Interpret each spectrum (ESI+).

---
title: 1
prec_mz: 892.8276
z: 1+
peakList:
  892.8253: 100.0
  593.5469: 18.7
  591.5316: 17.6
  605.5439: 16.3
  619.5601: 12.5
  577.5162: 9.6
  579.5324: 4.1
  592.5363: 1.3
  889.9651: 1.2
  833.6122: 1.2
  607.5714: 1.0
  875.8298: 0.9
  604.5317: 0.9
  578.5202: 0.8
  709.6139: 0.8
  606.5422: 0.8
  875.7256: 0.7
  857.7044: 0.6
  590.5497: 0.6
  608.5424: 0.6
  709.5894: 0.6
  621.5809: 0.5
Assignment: [M+NH4]+ of TG 53:1, C56H106O6 (rule-based lipid annotation). Sum composition; the individual chains are not resolved. Retention time: 11.0 min.
Fragment ions: 892.8253 C56H110NO6+ (precursor) | 606.5422 C38H72NO4+ | 593.5469 C38H73O4+ | 591.5316 C38H71O4+ | 579.5324 C37H71O4+ | 577.5162 C37H69O4+

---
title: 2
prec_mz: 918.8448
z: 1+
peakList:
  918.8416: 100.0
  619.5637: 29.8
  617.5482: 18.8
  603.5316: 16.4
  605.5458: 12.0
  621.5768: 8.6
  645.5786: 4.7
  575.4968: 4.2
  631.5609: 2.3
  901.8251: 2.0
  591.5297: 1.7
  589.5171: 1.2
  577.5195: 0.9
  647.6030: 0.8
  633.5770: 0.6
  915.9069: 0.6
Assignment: triacylglycerol; TG 55:2; C58H108O6; [M+NH4]+. Sum composition; the individual chains are not resolved. Retention time: 11.0 min.
Fragment ions: 918.8416 C58H112NO6+ (precursor) | 901.8251 C58H109O6+ (loss of NH3) | 645.5786 C42H77O4+ | 619.5637 C40H75O4+ | 617.5482 C40H73O4+ | 605.5458 C39H73O4+ | 603.5316 C39H71O4+ | 589.5171 C38H69O4+

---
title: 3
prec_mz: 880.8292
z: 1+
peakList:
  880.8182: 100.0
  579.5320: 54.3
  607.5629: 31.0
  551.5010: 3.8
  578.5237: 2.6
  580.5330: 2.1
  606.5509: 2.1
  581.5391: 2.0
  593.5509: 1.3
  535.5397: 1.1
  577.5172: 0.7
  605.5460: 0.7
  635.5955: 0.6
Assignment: Lipid: TG 52:0 (C55H106O6, [M+NH4]+). Retention time: 11.1 min.
Fragment ions: 607.5629 C39H75O4+ | 579.5320 C37H71O4+ | 551.5010 C35H67O4+

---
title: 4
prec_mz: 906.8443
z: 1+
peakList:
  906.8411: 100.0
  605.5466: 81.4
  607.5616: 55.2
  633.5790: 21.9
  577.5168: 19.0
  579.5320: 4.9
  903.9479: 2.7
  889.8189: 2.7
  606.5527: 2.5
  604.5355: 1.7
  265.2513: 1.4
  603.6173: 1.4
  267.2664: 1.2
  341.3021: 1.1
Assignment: Lipid: TG 54:1 (C57H108O6, [M+NH4]+). Retention time: 11.1 min.
Fragment ions: 906.8411 C57H112NO6+ (precursor) | 633.5790 C41H77O4+ | 607.5616 C39H75O4+ | 605.5466 C39H73O4+ | 579.5320 C37H71O4+ | 577.5168 C37H69O4+

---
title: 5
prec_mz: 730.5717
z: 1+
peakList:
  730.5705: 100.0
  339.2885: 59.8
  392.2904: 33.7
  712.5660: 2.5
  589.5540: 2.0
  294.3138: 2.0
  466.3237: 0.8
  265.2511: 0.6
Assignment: Composition C41H81NO7P+; not identified further. Class: Glycerophospholipids. Estimated probability 1.00. Retention time: 11.1 min.
Fragment ions: 730.5705 C41H81NO7P+ (precursor) | 712.5660 C41H79NO6P+ (loss of H2O) | 392.2904 C20H43NO4P+ | 339.2885 C21H39O3+

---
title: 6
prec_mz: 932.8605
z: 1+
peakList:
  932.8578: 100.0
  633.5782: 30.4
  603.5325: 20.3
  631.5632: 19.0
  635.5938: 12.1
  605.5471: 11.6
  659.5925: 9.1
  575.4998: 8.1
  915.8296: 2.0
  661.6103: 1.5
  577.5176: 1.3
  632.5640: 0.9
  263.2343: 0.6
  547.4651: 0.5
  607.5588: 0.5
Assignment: Level 3: TG 56:2 | C59H110O6 | [M+NH4]+. Retention time: 11.1 min.
Fragment ions: 932.8578 C59H114NO6+ (precursor) | 661.6103 C43H81O4+ | 659.5925 C43H79O4+ | 635.5938 C41H79O4+ | 633.5782 C41H77O4+ | 631.5632 C41H75O4+ | 605.5471 C39H73O4+ | 603.5325 C39H71O4+ | 577.5176 C37H69O4+ | 575.4998 C37H67O4+

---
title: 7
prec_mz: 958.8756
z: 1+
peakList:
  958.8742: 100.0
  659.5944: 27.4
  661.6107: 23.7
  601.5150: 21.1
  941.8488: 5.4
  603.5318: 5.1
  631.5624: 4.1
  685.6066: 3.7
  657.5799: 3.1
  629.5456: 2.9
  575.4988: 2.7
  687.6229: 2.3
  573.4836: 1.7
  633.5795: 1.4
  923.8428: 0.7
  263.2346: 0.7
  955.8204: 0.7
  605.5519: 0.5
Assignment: Level 3: TG 58:3 | C61H112O6 | [M+NH4]+. Retention time: 11.1 min.
Fragment ions: 958.8742 C61H116NO6+ (precursor) | 941.8488 C61H113O6+ (loss of NH3) | 661.6107 C43H81O4+ | 659.5944 C43H79O4+ | 657.5799 C43H77O4+ | 633.5795 C41H77O4+ | 631.5624 C41H75O4+ | 629.5456 C41H73O4+ | 603.5318 C39H71O4+ | 601.5150 C39H69O4+ | 573.4836 C37H65O4+

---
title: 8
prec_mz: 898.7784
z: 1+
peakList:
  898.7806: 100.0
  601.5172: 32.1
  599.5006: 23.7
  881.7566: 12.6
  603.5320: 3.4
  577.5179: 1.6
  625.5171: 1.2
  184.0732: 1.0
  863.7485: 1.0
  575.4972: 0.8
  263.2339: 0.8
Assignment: triacylglycerol; TG 54:5; C57H100O6; [M+NH4]+. Sum composition; the individual chains are not resolved. Retention time: 11.2 min.
Fragment ions: 898.7806 C57H104NO6+ (precursor) | 881.7566 C57H101O6+ (loss of NH3) | 603.5320 C39H71O4+ | 601.5172 C39H69O4+ | 599.5006 C39H67O4+ | 577.5179 C37H69O4+

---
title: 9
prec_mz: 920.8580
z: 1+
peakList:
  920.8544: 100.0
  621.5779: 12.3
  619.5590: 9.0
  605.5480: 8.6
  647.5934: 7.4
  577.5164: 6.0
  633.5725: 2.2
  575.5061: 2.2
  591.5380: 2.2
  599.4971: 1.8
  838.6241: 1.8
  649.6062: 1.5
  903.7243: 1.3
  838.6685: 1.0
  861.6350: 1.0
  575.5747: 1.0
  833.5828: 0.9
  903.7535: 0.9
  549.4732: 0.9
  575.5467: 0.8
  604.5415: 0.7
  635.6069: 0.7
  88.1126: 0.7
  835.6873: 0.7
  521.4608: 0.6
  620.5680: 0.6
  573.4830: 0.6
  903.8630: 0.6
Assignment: [M+NH4]+ of TG 55:1, C58H110O6 (rule-based lipid annotation). Retention time: 11.2 min.
Fragment ions: 920.8544 C58H114NO6+ (precursor) | 647.5934 C42H79O4+ | 621.5779 C40H77O4+ | 605.5480 C39H73O4+ | 577.5164 C37H69O4+ | 575.5747 C39H75O2+ | 88.1126 C5H14N+

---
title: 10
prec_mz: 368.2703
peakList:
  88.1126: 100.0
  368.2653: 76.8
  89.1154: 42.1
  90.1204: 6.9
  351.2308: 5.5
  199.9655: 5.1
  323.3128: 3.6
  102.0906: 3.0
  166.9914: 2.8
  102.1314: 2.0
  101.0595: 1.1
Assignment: Unassigned. Retention time: 11.2 min.

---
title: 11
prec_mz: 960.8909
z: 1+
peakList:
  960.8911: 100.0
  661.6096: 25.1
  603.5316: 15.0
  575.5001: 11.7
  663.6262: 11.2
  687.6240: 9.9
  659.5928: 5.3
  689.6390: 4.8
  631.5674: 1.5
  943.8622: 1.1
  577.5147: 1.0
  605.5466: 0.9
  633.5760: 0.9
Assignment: triacylglycerol; TG 58:2; C61H114O6; [M+NH4]+. Retention time: 11.3 min.
Fragment ions: 960.8911 C61H118NO6+ (precursor) | 943.8622 C61H115O6+ (loss of NH3) | 687.6240 C45H83O4+ | 663.6262 C43H83O4+ | 661.6096 C43H81O4+ | 659.5928 C43H79O4+ | 631.5674 C41H75O4+ | 603.5316 C39H71O4+ | 577.5147 C37H69O4+ | 575.5001 C37H67O4+

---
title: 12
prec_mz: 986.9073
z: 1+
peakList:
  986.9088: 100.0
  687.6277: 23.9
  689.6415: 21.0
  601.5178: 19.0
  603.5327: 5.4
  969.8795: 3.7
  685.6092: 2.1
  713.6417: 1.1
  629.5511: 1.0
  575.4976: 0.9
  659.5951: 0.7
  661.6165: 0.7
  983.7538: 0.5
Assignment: Lipid: TG 60:3 (C63H116O6, [M+NH4]+). Retention time: 11.3 min.
Fragment ions: 986.9088 C63H120NO6+ (precursor) | 969.8795 C63H117O6+ (loss of NH3) | 713.6417 C47H85O4+ | 689.6415 C45H85O4+ | 687.6277 C45H83O4+ | 685.6092 C45H81O4+ | 603.5327 C39H71O4+ | 601.5178 C39H69O4+

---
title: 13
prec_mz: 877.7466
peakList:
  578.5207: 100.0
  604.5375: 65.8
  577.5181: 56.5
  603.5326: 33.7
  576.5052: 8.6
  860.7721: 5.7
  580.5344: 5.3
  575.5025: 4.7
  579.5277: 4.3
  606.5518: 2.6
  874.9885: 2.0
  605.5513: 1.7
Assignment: Not annotated. Retention time: 11.4 min.

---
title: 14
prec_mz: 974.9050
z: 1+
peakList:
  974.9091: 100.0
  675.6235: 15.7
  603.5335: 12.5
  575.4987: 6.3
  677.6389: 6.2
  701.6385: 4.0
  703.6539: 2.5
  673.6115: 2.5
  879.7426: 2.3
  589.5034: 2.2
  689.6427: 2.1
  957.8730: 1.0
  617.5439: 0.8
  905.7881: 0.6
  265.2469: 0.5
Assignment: Level 3: TG 59:2 | C62H116O6 | [M+NH4]+. Retention time: 11.5 min.
Fragment ions: 974.9091 C62H120NO6+ (precursor) | 689.6427 C45H85O4+ | 675.6235 C44H83O4+ | 673.6115 C44H81O4+ | 603.5335 C39H71O4+ | 589.5034 C37H67NO4+•

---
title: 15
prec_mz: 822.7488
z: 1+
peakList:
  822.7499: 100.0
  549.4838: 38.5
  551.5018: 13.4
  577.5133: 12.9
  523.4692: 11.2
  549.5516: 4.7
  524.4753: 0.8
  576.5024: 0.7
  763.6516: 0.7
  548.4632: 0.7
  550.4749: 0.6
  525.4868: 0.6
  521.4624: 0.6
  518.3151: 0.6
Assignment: [M+NH4]+ of TG 48:1, C51H96O6 (rule-based lipid annotation). Retention time: 11.5 min.
Fragment ions: 822.7499 C51H100NO6+ (precursor) | 551.5018 C35H67O4+ | 549.4838 C35H65O4+ | 523.4692 C33H63O4+

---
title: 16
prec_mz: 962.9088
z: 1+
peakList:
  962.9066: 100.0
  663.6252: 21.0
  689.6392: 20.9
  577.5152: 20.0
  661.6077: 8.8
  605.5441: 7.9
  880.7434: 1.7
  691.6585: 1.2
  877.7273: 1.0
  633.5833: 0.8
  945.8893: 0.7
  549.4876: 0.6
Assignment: Level 3: TG 58:1 | C61H116O6 | [M+NH4]+. Retention time: 11.6 min.
Fragment ions: 962.9066 C61H120NO6+ (precursor) | 691.6585 C45H87O4+ | 689.6392 C45H85O4+ | 663.6252 C43H83O4+ | 577.5152 C37H69O4+

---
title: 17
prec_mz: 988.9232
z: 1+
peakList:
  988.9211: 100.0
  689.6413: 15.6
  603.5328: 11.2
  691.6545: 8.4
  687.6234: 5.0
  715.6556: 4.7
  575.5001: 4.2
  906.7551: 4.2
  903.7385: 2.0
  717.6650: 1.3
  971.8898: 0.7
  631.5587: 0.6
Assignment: [M+NH4]+ of TG 60:2, C63H118O6 (rule-based lipid annotation). Retention time: 11.6 min.
Fragment ions: 988.9211 C63H122NO6+ (precursor) | 715.6556 C47H87O4+ | 689.6413 C45H85O4+ | 687.6234 C45H83O4+ | 603.5328 C39H71O4+ | 575.5001 C37H67O4+

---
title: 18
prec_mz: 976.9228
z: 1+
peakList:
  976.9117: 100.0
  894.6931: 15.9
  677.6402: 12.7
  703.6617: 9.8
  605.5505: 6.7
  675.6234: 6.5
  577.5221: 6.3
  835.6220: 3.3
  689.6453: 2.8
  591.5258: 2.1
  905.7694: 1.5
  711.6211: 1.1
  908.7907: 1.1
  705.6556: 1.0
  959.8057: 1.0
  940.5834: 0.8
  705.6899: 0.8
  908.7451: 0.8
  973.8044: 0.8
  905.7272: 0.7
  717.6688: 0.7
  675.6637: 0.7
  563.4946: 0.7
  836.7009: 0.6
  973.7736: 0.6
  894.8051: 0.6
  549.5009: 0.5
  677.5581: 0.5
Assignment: triacylglycerol; TG 59:1; C62H118O6; [M+NH4]+. Retention time: 11.7 min.
Fragment ions: 703.6617 C46H87O4+ | 689.6453 C45H85O4+ | 677.6402 C44H85O4+ | 675.6637 C45H87O3+ | 605.5505 C39H73O4+

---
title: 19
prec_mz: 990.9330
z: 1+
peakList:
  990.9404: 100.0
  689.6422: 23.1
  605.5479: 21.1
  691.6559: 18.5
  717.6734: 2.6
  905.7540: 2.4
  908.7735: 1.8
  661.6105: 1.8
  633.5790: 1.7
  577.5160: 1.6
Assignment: triacylglycerol; TG 60:1; C63H120O6; [M+NH4]+. Retention time: 11.8 min.
Fragment ions: 990.9404 C63H124NO6+ (precursor) | 717.6734 C47H89O4+ | 691.6559 C45H87O4+ | 689.6422 C45H85O4+ | 661.6105 C43H81O4+ | 633.5790 C41H77O4+ | 605.5479 C39H73O4+ | 577.5160 C37H69O4+

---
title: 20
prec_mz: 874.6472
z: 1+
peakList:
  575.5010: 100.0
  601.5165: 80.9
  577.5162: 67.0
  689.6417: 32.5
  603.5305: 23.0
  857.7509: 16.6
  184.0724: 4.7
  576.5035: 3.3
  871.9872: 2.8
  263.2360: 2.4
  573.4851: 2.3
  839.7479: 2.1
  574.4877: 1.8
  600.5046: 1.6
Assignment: [M+H]+ of PS 42:1, C48H92NO10P (rule-based lipid annotation). Retention time: 12.0 min.
Fragment ions: 689.6417 C45H85O4+ (loss of C3H8NO6P) | 603.5305 C39H71O4+ | 601.5165 C39H69O4+ | 577.5162 C37H69O4+ | 575.5010 C37H67O4+

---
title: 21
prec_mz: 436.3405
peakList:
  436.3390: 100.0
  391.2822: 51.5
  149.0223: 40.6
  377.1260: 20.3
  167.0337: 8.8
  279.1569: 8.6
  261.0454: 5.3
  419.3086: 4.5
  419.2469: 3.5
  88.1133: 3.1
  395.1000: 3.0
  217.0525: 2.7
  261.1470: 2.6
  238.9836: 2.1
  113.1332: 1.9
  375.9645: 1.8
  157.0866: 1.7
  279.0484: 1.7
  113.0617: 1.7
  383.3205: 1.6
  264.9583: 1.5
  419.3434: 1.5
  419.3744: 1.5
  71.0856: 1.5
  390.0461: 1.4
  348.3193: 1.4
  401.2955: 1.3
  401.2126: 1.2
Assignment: Unassigned. Retention time: 12.1 min.

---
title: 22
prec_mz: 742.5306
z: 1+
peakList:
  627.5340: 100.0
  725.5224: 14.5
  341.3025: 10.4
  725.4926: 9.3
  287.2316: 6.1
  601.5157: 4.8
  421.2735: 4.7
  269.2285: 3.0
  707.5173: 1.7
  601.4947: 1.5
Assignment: Composition C41H77NO8P+; not identified further. Estimated probability 0.95. Retention time: 12.1 min.
Fragment ions: 601.5157 C39H69O4+ (loss of C2H8NO4P) | 341.3025 C21H41O3+

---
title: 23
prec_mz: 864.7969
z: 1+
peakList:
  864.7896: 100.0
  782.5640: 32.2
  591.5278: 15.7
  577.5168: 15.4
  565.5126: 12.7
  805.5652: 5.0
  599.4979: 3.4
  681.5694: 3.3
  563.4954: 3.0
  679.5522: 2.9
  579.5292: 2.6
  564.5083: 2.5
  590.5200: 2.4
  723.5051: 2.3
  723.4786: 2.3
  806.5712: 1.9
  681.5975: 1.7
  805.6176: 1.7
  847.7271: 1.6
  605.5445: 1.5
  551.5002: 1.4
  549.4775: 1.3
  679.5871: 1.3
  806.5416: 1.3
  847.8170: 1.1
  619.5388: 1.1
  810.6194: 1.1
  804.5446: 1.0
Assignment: Lipid: TG 51:1 (C54H102O6, [M+NH4]+). Retention time: 12.3 min.
Fragment ions: 864.7896 C54H106NO6+ (precursor) | 679.5871 C42H79O6+ (loss of C12H27N) | 577.5168 C37H69O4+ | 551.5002 C35H67O4+

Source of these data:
Organism: Mus musculus
Sample: material: sciatic nerve; strain: C57BL/6; treatment: high-fat diet plus streptozotocin; time: 16 weeks of age
Title: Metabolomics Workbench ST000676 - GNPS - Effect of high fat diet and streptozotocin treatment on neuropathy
